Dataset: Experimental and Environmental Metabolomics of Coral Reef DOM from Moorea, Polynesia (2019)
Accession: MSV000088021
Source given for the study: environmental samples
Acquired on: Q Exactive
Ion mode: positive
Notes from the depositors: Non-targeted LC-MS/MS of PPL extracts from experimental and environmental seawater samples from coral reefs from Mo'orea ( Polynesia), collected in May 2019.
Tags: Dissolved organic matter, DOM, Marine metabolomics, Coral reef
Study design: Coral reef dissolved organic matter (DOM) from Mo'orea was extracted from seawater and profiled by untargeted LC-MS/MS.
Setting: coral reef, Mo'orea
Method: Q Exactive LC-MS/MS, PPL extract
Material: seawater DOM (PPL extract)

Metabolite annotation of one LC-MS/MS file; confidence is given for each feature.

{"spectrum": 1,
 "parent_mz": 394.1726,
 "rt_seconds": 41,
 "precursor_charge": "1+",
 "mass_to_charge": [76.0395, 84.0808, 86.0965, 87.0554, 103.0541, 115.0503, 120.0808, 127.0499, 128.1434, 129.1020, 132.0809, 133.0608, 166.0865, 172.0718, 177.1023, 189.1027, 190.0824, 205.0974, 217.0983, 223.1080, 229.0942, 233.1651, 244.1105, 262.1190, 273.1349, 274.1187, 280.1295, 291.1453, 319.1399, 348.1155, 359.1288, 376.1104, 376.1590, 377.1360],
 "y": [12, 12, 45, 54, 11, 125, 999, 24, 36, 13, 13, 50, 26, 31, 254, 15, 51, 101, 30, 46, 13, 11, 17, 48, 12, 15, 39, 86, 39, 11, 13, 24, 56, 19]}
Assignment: Likely formula C17H23N5O6 ([M+H]+, ion C17H24N5O6+). Confidence 0.98.
Ranked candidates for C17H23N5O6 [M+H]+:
  NCC(=O)NCC(=O)NCC(=O)NC(Cc1ccccc1)C(=O)NCC(=O)O (in silico) (22%)
  something else (78%)
Fragment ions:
  m/z 86.0965 C5H12N+
  m/z 87.0554 C3H7N2O+
  m/z 115.0503 C4H7N2O2+
  m/z 120.0808 C8H10N+
  m/z 133.0608 C4H9N2O3+
  m/z 177.1023 C10H13N2O+
  m/z 190.0824 C6H12N3O4+
  m/z 205.0974 C11H13N2O2+ (loss of C6H11N3O4)
  m/z 223.1080 C11H15N2O3+ (loss of C6H9N3O3)
  m/z 262.1190 C13H16N3O3+ (loss of C4H8N2O3)
  m/z 291.1453 C14H19N4O3+ (loss of C3H5NO3)

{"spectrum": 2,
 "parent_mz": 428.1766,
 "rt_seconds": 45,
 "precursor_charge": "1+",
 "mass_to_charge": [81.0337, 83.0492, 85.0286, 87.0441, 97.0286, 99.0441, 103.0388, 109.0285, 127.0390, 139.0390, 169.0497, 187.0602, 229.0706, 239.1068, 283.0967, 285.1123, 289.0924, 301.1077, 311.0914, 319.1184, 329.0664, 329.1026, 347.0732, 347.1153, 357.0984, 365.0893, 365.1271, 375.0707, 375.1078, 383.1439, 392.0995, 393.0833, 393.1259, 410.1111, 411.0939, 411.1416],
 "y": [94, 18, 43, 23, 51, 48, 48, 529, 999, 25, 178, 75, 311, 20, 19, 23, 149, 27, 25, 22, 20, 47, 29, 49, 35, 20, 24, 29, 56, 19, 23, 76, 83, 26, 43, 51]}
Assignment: Likely formula C16H26O12 ([M+NH4]+, ion C16H30NO12+). Confidence 0.99.
Ranked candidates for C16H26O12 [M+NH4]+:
  CC(=O)OCC1OC(OCC(O)C(O)CO)C(OC(C)=O)C(OC(C)=O)C1O (9%)
  CC(=O)OCC1OC(OCC(O)C(O)CO)C(O)C(OC(C)=O)C1OC(C)=O (in silico) (5%)
  something else (86%)
Fragment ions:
  m/z 81.0337 C5H5O+
  m/z 85.0286 C4H5O2+
  m/z 97.0286 C5H5O2+
  m/z 99.0441 C5H7O2+
  m/z 103.0388 C4H7O3+
  m/z 109.0285 C6H5O2+
  m/z 127.0390 C6H7O3+
  m/z 169.0497 C8H9O4+
  m/z 187.0602 C8H11O5+
  m/z 229.0706 C10H13O6+ (loss of C6H17NO6)

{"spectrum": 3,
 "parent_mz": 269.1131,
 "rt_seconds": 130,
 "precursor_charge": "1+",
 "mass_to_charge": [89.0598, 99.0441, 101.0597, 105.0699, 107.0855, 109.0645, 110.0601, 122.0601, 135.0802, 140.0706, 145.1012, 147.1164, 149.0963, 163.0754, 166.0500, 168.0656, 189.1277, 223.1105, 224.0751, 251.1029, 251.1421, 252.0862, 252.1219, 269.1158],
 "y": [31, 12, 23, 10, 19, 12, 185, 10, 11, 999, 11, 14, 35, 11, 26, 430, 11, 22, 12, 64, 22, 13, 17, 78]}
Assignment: Composition C12H17N2O5+; not identified further. Confidence 1.00.
Fragment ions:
  m/z 110.0601 C6H8NO+ (loss of C6H9NO4)
  m/z 140.0706 C7H10NO2+ (loss of C5H7NO3)
  m/z 168.0656 C8H10NO3+ (loss of C4H7NO2)
  m/z 251.1029 C12H15N2O4+ (loss of H2O)
  m/z 269.1158 precursor

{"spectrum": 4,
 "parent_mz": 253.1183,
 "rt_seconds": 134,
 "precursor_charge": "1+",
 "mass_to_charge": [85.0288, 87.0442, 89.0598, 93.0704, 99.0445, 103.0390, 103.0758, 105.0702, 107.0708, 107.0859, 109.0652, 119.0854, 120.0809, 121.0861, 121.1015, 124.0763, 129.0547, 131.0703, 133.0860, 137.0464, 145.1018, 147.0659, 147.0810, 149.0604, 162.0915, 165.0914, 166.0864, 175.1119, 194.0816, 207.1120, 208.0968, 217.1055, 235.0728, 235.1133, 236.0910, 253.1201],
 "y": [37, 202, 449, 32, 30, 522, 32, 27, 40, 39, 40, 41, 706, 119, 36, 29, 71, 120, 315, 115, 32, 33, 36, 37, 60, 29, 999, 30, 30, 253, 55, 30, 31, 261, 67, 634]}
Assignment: No confident match or formula.

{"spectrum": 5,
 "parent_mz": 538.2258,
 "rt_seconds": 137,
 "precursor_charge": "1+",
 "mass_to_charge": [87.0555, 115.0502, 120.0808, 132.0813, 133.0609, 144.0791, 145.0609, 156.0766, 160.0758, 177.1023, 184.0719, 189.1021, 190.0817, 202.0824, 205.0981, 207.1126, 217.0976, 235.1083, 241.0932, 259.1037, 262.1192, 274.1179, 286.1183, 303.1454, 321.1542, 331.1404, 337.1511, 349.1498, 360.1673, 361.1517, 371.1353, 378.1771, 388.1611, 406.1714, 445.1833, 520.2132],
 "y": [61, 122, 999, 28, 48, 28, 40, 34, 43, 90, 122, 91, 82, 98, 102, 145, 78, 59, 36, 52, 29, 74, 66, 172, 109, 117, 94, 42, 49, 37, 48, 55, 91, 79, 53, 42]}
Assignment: Likely formula C22H31N7O9 ([M+H]+, ion C22H32N7O9+). Likely class: Polypeptides. Confidence 1.00.
Ranked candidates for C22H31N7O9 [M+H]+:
  NCC(=O)NCC(=O)NC(CO)C(=O)NC(Cc1ccccc1)C(=O)NCC(=O)NCC(=O)NCC(=O)O (in silico) (10%)
  something else (90%)
Fragment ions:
  m/z 87.0555 C3H7N2O+
  m/z 115.0502 C4H7N2O2+
  m/z 120.0808 C8H10N+
  m/z 133.0609 C4H9N2O3+
  m/z 160.0758 C10H10NO+
  m/z 177.1023 C10H13N2O+
  m/z 184.0719 C7H10N3O3+
  m/z 189.1021 C11H13N2O+
  m/z 190.0817 C6H12N3O4+
  m/z 202.0824 C7H12N3O4+
  m/z 205.0981 C11H13N2O2+
  m/z 207.1126 C11H15N2O2+
  m/z 217.0976 C12H13N2O2+
  m/z 235.1083 C12H15N2O3+
  m/z 259.1037 C9H15N4O5+
  m/z 274.1179 C14H16N3O3+
  m/z 286.1183 C15H16N3O3+
  m/z 303.1454 C15H19N4O3+
  m/z 321.1542 C14H25O8+
  m/z 331.1404 C16H19N4O4+
  m/z 337.1511 C15H21N4O5+
  m/z 360.1673 C17H22N5O4+ (loss of C5H10N2O5)
  m/z 371.1353 C18H19N4O5+ (loss of C4H13N3O4)
  m/z 406.1714 C18H24N5O6+ (loss of C4H8N2O3)
  m/z 445.1833 C20H25N6O6+ (loss of C2H7NO3)

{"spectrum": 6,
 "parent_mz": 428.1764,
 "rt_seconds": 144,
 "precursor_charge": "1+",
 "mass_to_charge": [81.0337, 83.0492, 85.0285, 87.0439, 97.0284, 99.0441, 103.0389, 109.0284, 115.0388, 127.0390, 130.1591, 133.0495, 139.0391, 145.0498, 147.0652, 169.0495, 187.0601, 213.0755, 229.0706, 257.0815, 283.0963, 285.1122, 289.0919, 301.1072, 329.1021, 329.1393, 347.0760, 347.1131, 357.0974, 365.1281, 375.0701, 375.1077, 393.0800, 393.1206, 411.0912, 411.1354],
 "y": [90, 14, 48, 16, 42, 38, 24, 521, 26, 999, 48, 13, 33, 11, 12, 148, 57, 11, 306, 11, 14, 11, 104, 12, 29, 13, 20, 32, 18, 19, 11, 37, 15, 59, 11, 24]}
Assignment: Likely formula C16H26O12 ([M+NH4]+, ion C16H30NO12+). Confidence 1.00.
Ranked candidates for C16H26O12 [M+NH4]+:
  CC(=O)OCC1OC(OCC(O)C(O)CO)C(OC(C)=O)C(OC(C)=O)C1O (10%)
  CC(=O)OCC1OC(OCC(O)C(O)CO)C(O)C(OC(C)=O)C1OC(C)=O (in silico) (5%)
  something else (85%)
Fragment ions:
  m/z 81.0337 C5H5O+
  m/z 85.0285 C4H5O2+
  m/z 97.0284 C5H5O2+
  m/z 109.0284 C6H5O2+
  m/z 127.0390 C6H7O3+
  m/z 169.0495 C8H9O4+
  m/z 187.0601 C8H11O5+
  m/z 229.0706 C10H13O6+ (loss of C6H17NO6)

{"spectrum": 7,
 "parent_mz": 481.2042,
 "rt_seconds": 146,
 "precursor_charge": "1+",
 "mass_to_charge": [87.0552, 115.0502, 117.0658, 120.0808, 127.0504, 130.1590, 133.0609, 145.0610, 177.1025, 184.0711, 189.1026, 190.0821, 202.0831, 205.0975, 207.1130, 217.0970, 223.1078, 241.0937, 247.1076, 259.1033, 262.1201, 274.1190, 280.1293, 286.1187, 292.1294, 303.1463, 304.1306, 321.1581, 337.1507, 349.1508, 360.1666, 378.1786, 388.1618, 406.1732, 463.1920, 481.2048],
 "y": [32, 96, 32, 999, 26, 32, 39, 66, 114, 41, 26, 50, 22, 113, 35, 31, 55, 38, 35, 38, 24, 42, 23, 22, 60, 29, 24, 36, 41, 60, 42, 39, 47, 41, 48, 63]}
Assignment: Likely formula C20H28N6O8 ([M+H]+, ion C20H29N6O8+). Confidence 1.00.
Fragment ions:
  m/z 115.0502 C4H7N2O2+
  m/z 120.0808 C8H10N+
  m/z 145.0610 C5H9N2O3+
  m/z 177.1025 C10H13N2O+
  m/z 184.0711 C7H10N3O3+
  m/z 190.0821 C6H12N3O4+
  m/z 205.0975 C11H13N2O2+
  m/z 223.1078 C11H15N2O3+
  m/z 274.1190 C14H16N3O3+
  m/z 292.1294 C14H18N3O4+ (loss of C6H11N3O4)
  m/z 337.1507 C15H21N4O5+ (loss of C5H8N2O3)
  m/z 349.1508 C16H21N4O5+ (loss of C4H8N2O3)
  m/z 360.1666 C17H22N5O4+ (loss of C3H7NO4)
  m/z 388.1618 C18H22N5O5+ (loss of C2H7NO3)
  m/z 406.1732 C18H24N5O6+ (loss of C2H5NO2)
  m/z 481.2048 precursor

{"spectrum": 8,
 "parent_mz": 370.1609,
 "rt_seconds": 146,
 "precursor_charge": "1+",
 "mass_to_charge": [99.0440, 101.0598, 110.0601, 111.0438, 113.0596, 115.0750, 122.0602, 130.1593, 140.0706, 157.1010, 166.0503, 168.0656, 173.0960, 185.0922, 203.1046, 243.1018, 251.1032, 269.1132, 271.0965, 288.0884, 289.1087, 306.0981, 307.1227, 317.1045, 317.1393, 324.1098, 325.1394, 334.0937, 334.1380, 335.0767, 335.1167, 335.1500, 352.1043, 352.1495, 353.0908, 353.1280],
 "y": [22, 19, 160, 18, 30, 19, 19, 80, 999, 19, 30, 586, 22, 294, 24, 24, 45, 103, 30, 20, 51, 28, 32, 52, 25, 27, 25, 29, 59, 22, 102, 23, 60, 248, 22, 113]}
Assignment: Best ion formula, uncertain: C16H24N3O7+. Confidence 0.82.
Fragment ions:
  m/z 110.0601 C6H8NO+
  m/z 130.1593 C8H20N+
  m/z 140.0706 C7H10NO2+
  m/z 168.0656 C8H10NO3+
  m/z 185.0922 C8H13N2O3+ (loss of C8H11NO4)
  m/z 251.1032 C12H15N2O4+ (loss of C4H9NO3)
  m/z 269.1132 C12H17N2O5+ (loss of C4H7NO2)
  m/z 352.1495 C16H22N3O6+ (loss of H2O)

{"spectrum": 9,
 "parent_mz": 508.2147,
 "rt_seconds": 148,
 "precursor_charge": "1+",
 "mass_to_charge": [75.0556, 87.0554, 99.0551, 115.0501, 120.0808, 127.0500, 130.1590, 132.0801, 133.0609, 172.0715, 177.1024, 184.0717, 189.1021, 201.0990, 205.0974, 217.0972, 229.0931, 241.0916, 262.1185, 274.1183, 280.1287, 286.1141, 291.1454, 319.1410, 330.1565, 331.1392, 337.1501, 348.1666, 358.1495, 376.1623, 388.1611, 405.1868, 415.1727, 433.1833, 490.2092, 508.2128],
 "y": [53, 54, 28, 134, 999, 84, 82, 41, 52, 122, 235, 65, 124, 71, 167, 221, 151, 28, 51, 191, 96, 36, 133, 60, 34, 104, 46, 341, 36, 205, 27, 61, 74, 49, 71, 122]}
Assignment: Likely formula C21H29N7O8 ([M+H]+, ion C21H30N7O8+). Confidence 0.99.
Ranked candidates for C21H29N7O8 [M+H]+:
  NCC(=O)NCC(=O)NCC(=O)NC(Cc1ccccc1)C(=O)NCC(=O)NCC(=O)NCC(=O)O (in silico) (7%)
  NCC(=O)NCC(=O)NC(Cc1ccccc1)C(=O)NCC(=O)NCC(=O)NCC(=O)NCC(=O)O (in silico) (3%)
  something else (90%)
Fragment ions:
  m/z 75.0556 C2H7N2O+
  m/z 87.0554 C3H7N2O+
  m/z 115.0501 C4H7N2O2+
  m/z 120.0808 C8H10N+
  m/z 127.0500 C5H7N2O2+
  m/z 130.1590 C8H20N+
  m/z 132.0801 C9H10N+
  m/z 133.0609 C4H9N2O3+
  m/z 172.0715 C6H10N3O3+
  m/z 177.1024 C10H13N2O+
  m/z 184.0717 C7H10N3O3+
  m/z 189.1021 C11H13N2O+
  m/z 201.0990 C7H13N4O3+
  m/z 205.0974 C11H13N2O2+
  m/z 217.0972 C12H13N2O2+
  m/z 229.0931 C8H13N4O4+
  m/z 262.1185 C13H16N3O3+
  m/z 274.1183 C14H16N3O3+
  m/z 280.1287 C13H18N3O4+
  m/z 291.1454 C14H19N4O3+
  m/z 319.1410 C15H19N4O4+ (loss of C6H11N3O4)
  m/z 337.1501 C15H21N4O5+ (loss of C6H9N3O3)
  m/z 348.1666 C16H22N5O4+ (loss of C5H8N2O4)
  m/z 376.1623 C17H22N5O5+ (loss of C4H8N2O3)
  m/z 415.1727 C19H23N6O5+ (loss of C2H7NO3)
  m/z 433.1833 C19H25N6O6+ (loss of C2H5NO2)
  m/z 508.2128 precursor

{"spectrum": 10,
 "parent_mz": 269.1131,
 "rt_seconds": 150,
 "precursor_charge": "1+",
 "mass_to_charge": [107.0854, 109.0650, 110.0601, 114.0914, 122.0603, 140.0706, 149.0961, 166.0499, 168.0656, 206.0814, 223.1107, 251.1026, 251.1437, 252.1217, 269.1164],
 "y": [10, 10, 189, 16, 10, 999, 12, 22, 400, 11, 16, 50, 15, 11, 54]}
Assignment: Likely formula C12H16N2O5 ([M+H]+, ion C12H17N2O5+). Confidence 0.86.
Fragment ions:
  m/z 110.0601 C6H8NO+ (loss of C6H9NO4)
  m/z 140.0706 C7H10NO2+ (loss of C5H7NO3)
  m/z 168.0656 C8H10NO3+ (loss of C4H7NO2)
  m/z 251.1026 C12H15N2O4+ (loss of H2O)
  m/z 269.1164 precursor

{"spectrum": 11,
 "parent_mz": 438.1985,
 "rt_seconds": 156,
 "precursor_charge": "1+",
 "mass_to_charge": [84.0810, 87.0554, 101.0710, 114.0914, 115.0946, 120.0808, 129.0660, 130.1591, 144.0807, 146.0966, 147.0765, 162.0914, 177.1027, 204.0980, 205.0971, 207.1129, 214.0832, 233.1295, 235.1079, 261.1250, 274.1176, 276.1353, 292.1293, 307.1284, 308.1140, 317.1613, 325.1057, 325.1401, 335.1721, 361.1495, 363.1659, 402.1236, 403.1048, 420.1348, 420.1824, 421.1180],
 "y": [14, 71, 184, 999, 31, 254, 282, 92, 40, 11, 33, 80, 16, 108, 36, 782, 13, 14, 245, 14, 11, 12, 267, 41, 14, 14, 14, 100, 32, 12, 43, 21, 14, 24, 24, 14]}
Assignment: Likely formula C19H27N5O7 ([M+H]+, ion C19H28N5O7+). Likely class: Polypeptides. Confidence 0.97.
Ranked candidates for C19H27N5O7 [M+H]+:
  CC(NC(=O)CNC(=O)C(Cc1ccccc1)NC(=O)C(N)CO)C(=O)NCC(=O)O (in silico) (16%)
  something else (84%)
Fragment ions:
  m/z 87.0554 C3H7N2O+
  m/z 101.0710 C4H9N2O+
  m/z 114.0914 C6H12NO+
  m/z 120.0808 C8H10N+
  m/z 129.0660 C5H9N2O2+
  m/z 130.1591 C8H20N+
  m/z 144.0807 C10H10N+
  m/z 162.0914 C10H12NO+
  m/z 204.0980 C7H14N3O4+
  m/z 207.1129 C11H15N2O2+
  m/z 235.1079 C12H15N2O3+
  m/z 292.1293 C14H18N3O4+ (loss of C5H10N2O3)
  m/z 307.1284 C15H19N2O5+ (loss of C4H9N3O2)
  m/z 325.1401 C15H21N2O6+ (loss of C4H7N3O)
  m/z 363.1659 C17H23N4O5+ (loss of C2H5NO2)

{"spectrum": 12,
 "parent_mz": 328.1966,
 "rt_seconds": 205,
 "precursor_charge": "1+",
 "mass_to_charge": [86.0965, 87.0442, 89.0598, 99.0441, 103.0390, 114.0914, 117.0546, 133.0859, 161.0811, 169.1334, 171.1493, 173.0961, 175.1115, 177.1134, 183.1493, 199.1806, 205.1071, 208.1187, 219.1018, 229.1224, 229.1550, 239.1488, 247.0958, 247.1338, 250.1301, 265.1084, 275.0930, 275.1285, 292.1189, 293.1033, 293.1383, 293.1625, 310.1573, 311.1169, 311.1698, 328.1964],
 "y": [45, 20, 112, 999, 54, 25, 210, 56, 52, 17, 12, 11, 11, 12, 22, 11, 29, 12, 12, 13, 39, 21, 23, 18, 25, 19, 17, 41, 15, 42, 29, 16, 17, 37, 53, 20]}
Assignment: Likely formula C13H26O8 ([M+NH4]+, ion C13H30NO8+). Confidence 0.98.
Fragment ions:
  m/z 89.0598 C4H9O2+
  m/z 99.0441 C5H7O2+
  m/z 103.0390 C4H7O3+
  m/z 117.0546 C5H9O3+
  m/z 133.0859 C6H13O3+ (loss of C7H17NO5)
  m/z 161.0811 C7H13O4+ (loss of C6H17NO4)
  m/z 311.1698 C13H27O8+ (loss of NH3)
  m/z 328.1964 precursor

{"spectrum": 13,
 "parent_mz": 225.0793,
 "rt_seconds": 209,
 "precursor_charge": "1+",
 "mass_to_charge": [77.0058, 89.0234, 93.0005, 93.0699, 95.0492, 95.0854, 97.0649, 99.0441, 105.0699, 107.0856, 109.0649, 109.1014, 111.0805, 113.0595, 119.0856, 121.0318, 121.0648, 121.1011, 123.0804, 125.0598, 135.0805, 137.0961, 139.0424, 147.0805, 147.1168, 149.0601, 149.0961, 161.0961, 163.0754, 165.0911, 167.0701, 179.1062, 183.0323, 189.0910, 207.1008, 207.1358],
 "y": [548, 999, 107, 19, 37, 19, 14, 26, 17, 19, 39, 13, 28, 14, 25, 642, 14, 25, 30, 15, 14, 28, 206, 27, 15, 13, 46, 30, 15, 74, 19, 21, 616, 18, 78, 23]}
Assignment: Likely formula C8H16O5S ([M+H]+, ion C8H17O5S+). Confidence 0.93.
Fragment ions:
  m/z 77.0058 C2H5OS+ (loss of C6H12O4)
  m/z 89.0234 C3H5O3+ (loss of C5H12O2S)
  m/z 93.0005 C2H5O2S+ (loss of C6H12O3)
  m/z 121.0318 C4H9O2S+ (loss of C4H8O3)
  m/z 139.0424 C4H11O3S+ (loss of C4H6O2)
  m/z 183.0323 C5H11O5S+ (loss of C3H6)

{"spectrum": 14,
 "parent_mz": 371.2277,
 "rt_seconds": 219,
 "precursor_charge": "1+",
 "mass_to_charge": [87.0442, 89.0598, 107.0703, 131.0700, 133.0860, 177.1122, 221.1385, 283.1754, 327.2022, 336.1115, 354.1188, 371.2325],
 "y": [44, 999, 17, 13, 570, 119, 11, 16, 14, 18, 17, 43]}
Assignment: Composition C16H35O9+; not identified further. Likely class: Organooxygen compounds. Confidence 0.99.
Fragment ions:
  m/z 87.0442 C4H7O2+
  m/z 89.0598 C4H9O2+
  m/z 133.0860 C6H13O3+
  m/z 177.1122 C8H17O4+ (loss of C8H18O5)

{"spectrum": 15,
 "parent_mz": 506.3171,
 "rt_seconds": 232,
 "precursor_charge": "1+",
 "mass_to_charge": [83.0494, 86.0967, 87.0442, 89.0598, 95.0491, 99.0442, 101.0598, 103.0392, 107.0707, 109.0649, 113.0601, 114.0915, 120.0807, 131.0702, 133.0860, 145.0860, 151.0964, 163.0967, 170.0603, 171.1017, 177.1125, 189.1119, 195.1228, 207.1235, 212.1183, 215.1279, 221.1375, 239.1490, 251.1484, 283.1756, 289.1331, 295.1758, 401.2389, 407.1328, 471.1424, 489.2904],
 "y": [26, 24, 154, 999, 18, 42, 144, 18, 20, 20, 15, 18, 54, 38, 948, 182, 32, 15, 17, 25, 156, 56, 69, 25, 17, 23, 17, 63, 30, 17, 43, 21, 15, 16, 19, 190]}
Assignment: Level 3: related to the [M+NH4]+ ion of dodecaethylene glycol, OCCOCCOCCOCCOCCOCCOCCOCCOCCOCCOCCOCCO, with -C3H6O (-58.0419 Da). Formula C21H44O12, [M+NH4]+. Treat the relationship as a lead only.
Fragment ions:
  m/z 87.0442 C4H7O2+
  m/z 89.0598 C4H9O2+
  m/z 120.0807 C8H10N+
  m/z 131.0702 C6H11O3+
  m/z 133.0860 C6H13O3+
  m/z 163.0967 C7H15O4+
  m/z 177.1125 C8H17O4+
  m/z 207.1235 C9H19O5+
  m/z 221.1375 C10H21O5+
  m/z 251.1484 C11H23O6+
  m/z 489.2904 C21H45O12+ (loss of NH3)

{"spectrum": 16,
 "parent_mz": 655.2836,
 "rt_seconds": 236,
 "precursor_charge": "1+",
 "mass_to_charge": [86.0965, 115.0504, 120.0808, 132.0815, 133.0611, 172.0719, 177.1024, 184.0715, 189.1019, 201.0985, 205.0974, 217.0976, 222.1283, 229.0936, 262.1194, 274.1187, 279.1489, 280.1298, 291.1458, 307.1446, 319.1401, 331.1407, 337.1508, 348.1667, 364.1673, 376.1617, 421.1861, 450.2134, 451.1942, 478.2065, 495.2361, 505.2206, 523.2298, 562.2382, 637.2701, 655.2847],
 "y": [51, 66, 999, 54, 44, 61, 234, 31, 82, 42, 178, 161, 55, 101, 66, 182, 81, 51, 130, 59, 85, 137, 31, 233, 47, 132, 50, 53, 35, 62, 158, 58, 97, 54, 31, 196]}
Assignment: Likely formula C30H38N8O9 ([M+H]+, ion C30H39N8O9+). Likely class: Polypeptides. Confidence 0.97.
Fragment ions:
  m/z 86.0965 C5H12N+
  m/z 115.0504 C4H7N2O2+
  m/z 120.0808 C8H10N+
  m/z 132.0815 C9H10N+
  m/z 133.0611 C4H9N2O3+
  m/z 172.0719 C6H10N3O3+
  m/z 177.1024 C10H13N2O+
  m/z 189.1019 C11H13N2O+
  m/z 201.0985 C7H13N4O3+
  m/z 205.0974 C11H13N2O2+
  m/z 217.0976 C12H13N2O2+
  m/z 222.1283 C16H16N+
  m/z 262.1194 C13H16N3O3+
  m/z 274.1187 C14H16N3O3+
  m/z 279.1489 C18H19N2O+
  m/z 291.1458 C14H19N4O3+
  m/z 307.1446 C19H19N2O2+
  m/z 319.1401 C15H19N4O4+
  m/z 348.1667 C16H22N5O4+
  m/z 376.1617 C17H22N5O5+
  m/z 478.2065 C24H32NO9+ (loss of C6H7N7)
  m/z 495.2361 C25H31N6O5+ (loss of C5H8N2O4)
  m/z 505.2206 C26H29N6O5+ (loss of C4H10N2O4)
  m/z 523.2298 C26H31N6O6+ (loss of C4H8N2O3)
  m/z 655.2847 precursor

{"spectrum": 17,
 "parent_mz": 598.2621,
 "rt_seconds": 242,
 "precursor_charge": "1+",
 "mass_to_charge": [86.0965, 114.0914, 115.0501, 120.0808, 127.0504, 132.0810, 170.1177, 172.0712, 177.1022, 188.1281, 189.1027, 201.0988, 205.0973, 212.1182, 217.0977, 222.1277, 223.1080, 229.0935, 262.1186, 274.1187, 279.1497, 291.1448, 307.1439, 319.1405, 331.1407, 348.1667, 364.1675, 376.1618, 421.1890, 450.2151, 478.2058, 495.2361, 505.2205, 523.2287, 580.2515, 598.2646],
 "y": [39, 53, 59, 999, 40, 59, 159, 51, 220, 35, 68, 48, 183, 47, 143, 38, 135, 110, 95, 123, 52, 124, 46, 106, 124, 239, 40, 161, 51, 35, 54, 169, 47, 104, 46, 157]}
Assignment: Likely formula C28H35N7O8 ([M+H]+, ion C28H36N7O8+). Confidence 0.93.
Fragment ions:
  m/z 114.0914 C6H12NO+
  m/z 115.0501 C4H7N2O2+
  m/z 120.0808 C8H10N+
  m/z 127.0504 C5H7N2O2+
  m/z 132.0810 C9H10N+
  m/z 170.1177 C9H16NO2+
  m/z 172.0712 C6H10N3O3+
  m/z 177.1022 C10H13N2O+
  m/z 189.1027 C11H13N2O+
  m/z 201.0988 C7H13N4O3+
  m/z 205.0973 C11H13N2O2+
  m/z 212.1182 C13H14N3+
  m/z 217.0977 C12H13N2O2+
  m/z 223.1080 C11H15N2O3+
  m/z 229.0935 C8H13N4O4+
  m/z 262.1186 C13H16N3O3+
  m/z 274.1187 C14H16N3O3+
  m/z 279.1497 C18H19N2O+
  m/z 307.1439 C19H19N2O2+
  m/z 319.1405 C15H19N4O4+
  m/z 331.1407 C16H19N4O4+
  m/z 348.1667 C16H22N5O4+
  m/z 376.1618 C17H22N5O5+
  m/z 495.2361 C25H31N6O5+ (loss of C3H5NO3)
  m/z 505.2205 C26H29N6O5+ (loss of C2H7NO3)
  m/z 523.2287 C26H31N6O6+ (loss of C2H5NO2)
  m/z 580.2515 C28H34N7O7+ (loss of H2O)
  m/z 598.2646 precursor

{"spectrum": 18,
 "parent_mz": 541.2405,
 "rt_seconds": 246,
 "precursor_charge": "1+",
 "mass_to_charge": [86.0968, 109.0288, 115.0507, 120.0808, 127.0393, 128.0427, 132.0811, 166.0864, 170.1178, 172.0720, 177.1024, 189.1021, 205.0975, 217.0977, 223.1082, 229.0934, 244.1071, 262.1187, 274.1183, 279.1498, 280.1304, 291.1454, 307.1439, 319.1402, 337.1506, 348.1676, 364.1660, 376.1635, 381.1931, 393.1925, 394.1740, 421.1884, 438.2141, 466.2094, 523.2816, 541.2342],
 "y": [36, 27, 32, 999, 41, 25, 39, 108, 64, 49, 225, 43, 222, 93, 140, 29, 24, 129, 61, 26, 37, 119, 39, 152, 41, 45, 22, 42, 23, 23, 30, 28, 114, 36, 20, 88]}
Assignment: Likely formula C26H32N6O7 ([M+H]+, ion C26H33N6O7+). Confidence 0.98.
Fragment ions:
  m/z 120.0808 C8H10N+
  m/z 127.0393 C6H7O3+
  m/z 166.0864 C9H12NO2+
  m/z 170.1178 C9H16NO2+
  m/z 172.0720 C6H10N3O3+
  m/z 177.1024 C10H13N2O+
  m/z 189.1021 C11H13N2O+
  m/z 205.0975 C11H13N2O2+
  m/z 217.0977 C12H13N2O2+
  m/z 223.1082 C11H15N2O3+
  m/z 262.1187 C13H16N3O3+
  m/z 274.1183 C14H16N3O3+
  m/z 291.1454 C14H19N4O3+
  m/z 319.1402 C15H19N4O4+
  m/z 337.1506 C15H21N4O5+
  m/z 348.1676 C16H22N5O4+ (loss of C10H11NO3)
  m/z 438.2141 C23H28N5O4+ (loss of C3H5NO3)
